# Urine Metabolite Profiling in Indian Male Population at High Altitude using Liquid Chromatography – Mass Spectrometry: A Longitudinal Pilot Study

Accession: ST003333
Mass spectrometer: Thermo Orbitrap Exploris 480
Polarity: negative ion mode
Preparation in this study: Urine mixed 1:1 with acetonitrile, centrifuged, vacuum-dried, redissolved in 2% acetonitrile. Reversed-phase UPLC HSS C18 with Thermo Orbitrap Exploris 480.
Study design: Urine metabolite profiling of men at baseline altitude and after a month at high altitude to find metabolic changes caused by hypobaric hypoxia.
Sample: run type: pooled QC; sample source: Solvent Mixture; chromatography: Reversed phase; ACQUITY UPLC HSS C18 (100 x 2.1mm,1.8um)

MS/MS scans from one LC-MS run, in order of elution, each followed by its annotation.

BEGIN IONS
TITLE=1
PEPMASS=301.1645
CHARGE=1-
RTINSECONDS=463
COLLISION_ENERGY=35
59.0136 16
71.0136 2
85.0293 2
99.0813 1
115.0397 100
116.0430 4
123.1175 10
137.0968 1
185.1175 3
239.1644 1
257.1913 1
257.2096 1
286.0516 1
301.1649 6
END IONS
Ion C15H25O6-, likely [M-H]- of C15H26O6; structure open.
Annotated peaks: 301.1649 C15H25O6- (precursor); 123.1175 C9H15-; 115.0397 C5H7O3-; 59.0136 C2H3O2-

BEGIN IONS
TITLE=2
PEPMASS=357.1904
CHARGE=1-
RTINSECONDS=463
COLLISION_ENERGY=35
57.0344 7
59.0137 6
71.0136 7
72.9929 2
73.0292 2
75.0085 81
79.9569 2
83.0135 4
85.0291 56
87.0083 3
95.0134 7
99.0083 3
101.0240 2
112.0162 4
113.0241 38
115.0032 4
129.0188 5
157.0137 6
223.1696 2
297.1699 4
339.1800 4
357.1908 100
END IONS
The ion is C18H29O7-.
Annotated peaks: 357.1908 C18H29O7- (precursor); 339.1800 C18H27O6-; 297.1699 C16H25O5-; 157.0137 C6H5O5-; 129.0188 C5H5O4-; 115.0032 C4H3O4-; 113.0241 C5H5O3-; 95.0134 C5H3O2-; 85.0291 C4H5O2-; 83.0135 C4H3O2-; 75.0085 C2H3O3-; 71.0136 C3H3O2-; 59.0137 C2H3O2-; 57.0344 C3H5O-

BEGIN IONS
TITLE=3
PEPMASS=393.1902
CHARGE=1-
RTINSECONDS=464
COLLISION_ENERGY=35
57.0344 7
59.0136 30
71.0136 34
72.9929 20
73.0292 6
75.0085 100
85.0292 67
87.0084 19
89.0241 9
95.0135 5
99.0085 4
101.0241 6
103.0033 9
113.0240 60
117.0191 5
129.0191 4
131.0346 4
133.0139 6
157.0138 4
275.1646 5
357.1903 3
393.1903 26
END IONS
Ion C21H29O7-, likely [M-H]- of C21H30O7; structure open.
Annotated peaks: 393.1903 C21H29O7- (precursor); 275.1646 C17H23O3-; 133.0139 C4H5O5-; 129.0191 C5H5O4-; 117.0191 C4H5O4-; 113.0240 C5H5O3-; 103.0033 C3H3O4-; 101.0241 C4H5O3-; 99.0085 C4H3O3-; 95.0135 C5H3O2-; 89.0241 C3H5O3-; 87.0084 C3H3O3-; 85.0292 C4H5O2-; 75.0085 C2H3O3-; 73.0292 C3H5O2-; 72.9929 C2HO3-; 71.0136 C3H3O2-; 59.0136 C2H3O2-; 57.0344 C3H5O-

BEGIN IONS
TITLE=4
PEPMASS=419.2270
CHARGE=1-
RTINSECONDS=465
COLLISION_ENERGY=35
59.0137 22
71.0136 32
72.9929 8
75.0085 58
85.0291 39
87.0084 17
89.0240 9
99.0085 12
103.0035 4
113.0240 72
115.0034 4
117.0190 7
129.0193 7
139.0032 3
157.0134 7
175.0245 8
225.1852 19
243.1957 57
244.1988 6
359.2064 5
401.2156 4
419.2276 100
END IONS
Ion C20H35O9-, likely [M-H]- of C20H36O9; structure open. Likely class: Fatty Acyls.
Annotated peaks: 419.2276 C20H35O9- (precursor); 401.2156 C20H33O8-; 359.2064 C18H31O7-; 243.1957 C14H27O3-; 225.1852 C14H25O2-; 175.0245 C6H7O6-; 157.0134 C6H5O5-; 129.0193 C5H5O4-; 117.0190 C4H5O4-; 115.0034 C4H3O4-; 113.0240 C5H5O3-; 103.0035 C3H3O4-; 99.0085 C4H3O3-; 89.0240 C3H5O3-; 87.0084 C3H3O3-; 85.0291 C4H5O2-; 75.0085 C2H3O3-; 72.9929 C2HO3-; 71.0136 C3H3O2-; 59.0137 C2H3O2-

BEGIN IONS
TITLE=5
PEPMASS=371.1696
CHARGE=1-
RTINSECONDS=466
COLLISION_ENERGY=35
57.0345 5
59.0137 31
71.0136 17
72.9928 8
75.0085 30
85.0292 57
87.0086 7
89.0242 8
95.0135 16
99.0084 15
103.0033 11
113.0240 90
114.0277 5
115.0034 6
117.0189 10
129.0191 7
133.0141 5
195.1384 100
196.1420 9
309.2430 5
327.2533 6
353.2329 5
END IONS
Ion C18H27O8-, likely [M-H]- of C18H28O8; structure open.
Annotated peaks: 195.1384 C12H19O2-; 133.0141 C4H5O5-; 129.0191 C5H5O4-; 117.0189 C4H5O4-; 115.0034 C4H3O4-; 113.0240 C5H5O3-; 103.0033 C3H3O4-; 99.0084 C4H3O3-; 95.0135 C5H3O2-; 89.0242 C3H5O3-; 87.0086 C3H3O3-; 85.0292 C4H5O2-; 75.0085 C2H3O3-; 72.9928 C2HO3-; 71.0136 C3H3O2-; 59.0137 C2H3O2-; 57.0345 C3H5O-

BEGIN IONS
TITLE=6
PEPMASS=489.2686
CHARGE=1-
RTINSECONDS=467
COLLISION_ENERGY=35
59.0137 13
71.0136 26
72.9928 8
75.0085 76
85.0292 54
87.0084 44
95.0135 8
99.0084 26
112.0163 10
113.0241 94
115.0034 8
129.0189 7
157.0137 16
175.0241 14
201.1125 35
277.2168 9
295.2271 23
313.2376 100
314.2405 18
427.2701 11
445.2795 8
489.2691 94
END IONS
Ion C24H41O10-, likely [M-H]- of C24H42O10; structure open.
Possible structures for C24H42O10 [M-H]- (probability): 9-Hydroxy-10-O-glucuronoside-12Z-octadecenoate, CCCCCC=CCC(OC1OC(C(=O)O)C(O)C(O)C1O)C(O)CCCCCCCC(=O)O (0.11); 12-Hydroxy-13-O-glucuronoside-octadec-9Z-enoate, CCCCCC(O)C(CC=CCCCCCCCC(=O)O)OC1OC(C(=O)O)C(O)C(O)C1O (0.08); 10-Hydroxy-octadec-12Z-enoate-9-glucuronide, CCCCCC=CCC(O)C(CCCCCCCC(=O)O)OC1OC(C(=O)O)C(O)C(O)C1O (0.07); 12-O-Glucuronoside-13-hydroxyoctadec-9Z-enoate, CCCCCC(OC1OC(C(=O)O)C(O)C(O)C1O)C(O)CC=CCCCCCCCC(=O)O (0.03); something else (0.71)
Annotated peaks: 489.2691 C24H41O10- (precursor); 445.2795 C23H41O8-; 313.2376 C18H33O4-; 295.2271 C18H31O3-; 277.2168 C18H29O2-; 201.1125 C10H17O4-; 175.0241 C6H7O6-; 157.0137 C6H5O5-; 129.0189 C5H5O4-; 115.0034 C4H3O4-; 113.0241 C5H5O3-; 99.0084 C4H3O3-; 95.0135 C5H3O2-; 87.0084 C3H3O3-; 85.0292 C4H5O2-; 75.0085 C2H3O3-; 72.9928 C2HO3-; 71.0136 C3H3O2-; 59.0137 C2H3O2-

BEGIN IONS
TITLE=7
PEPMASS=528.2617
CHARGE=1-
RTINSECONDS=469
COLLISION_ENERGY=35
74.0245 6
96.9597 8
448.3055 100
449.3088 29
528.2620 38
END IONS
Ion C26H42NO8S-, likely [M-H]- of C26H43NO8S; structure open.
Possible structures for C26H43NO8S [M-H]- (probability): CC(CCC(=O)NCC(=O)O)C1CCC2C3C(O)CC4CC(OS(=O)(=O)O)CCC4(C)C3CCC12C (0.17); something else (0.83)
Annotated peaks: 528.2620 C26H42NO8S- (precursor); 448.3055 C26H42NO5-; 96.9597 HO4S-; 74.0245 C2H4NO2-

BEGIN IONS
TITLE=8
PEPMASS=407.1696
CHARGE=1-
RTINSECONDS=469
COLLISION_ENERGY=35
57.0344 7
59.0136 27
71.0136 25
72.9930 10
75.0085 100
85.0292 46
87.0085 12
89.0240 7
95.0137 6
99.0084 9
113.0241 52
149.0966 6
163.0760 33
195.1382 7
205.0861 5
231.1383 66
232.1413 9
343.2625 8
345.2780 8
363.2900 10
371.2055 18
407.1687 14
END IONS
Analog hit: 16-Glucuronide-estriol | CC12CCC3c4ccc(O)cc4CCC3C1CC(OC1OC(C(=O)O)C(O)C(O)C1O)C2O | [M-H]- | delta -56.0262 | -C3H4O. That gives C21H28O8 ([M-H]-). The link is tentative.
Annotated peaks: 407.1687 C21H27O8- (precursor); 231.1383 C15H19O2-; 113.0241 C5H5O3-; 99.0084 C4H3O3-; 95.0137 C5H3O2-; 87.0085 C3H3O3-; 85.0292 C4H5O2-; 75.0085 C2H3O3-; 72.9930 C2HO3-; 71.0136 C3H3O2-; 59.0136 C2H3O2-; 57.0344 C3H5O-
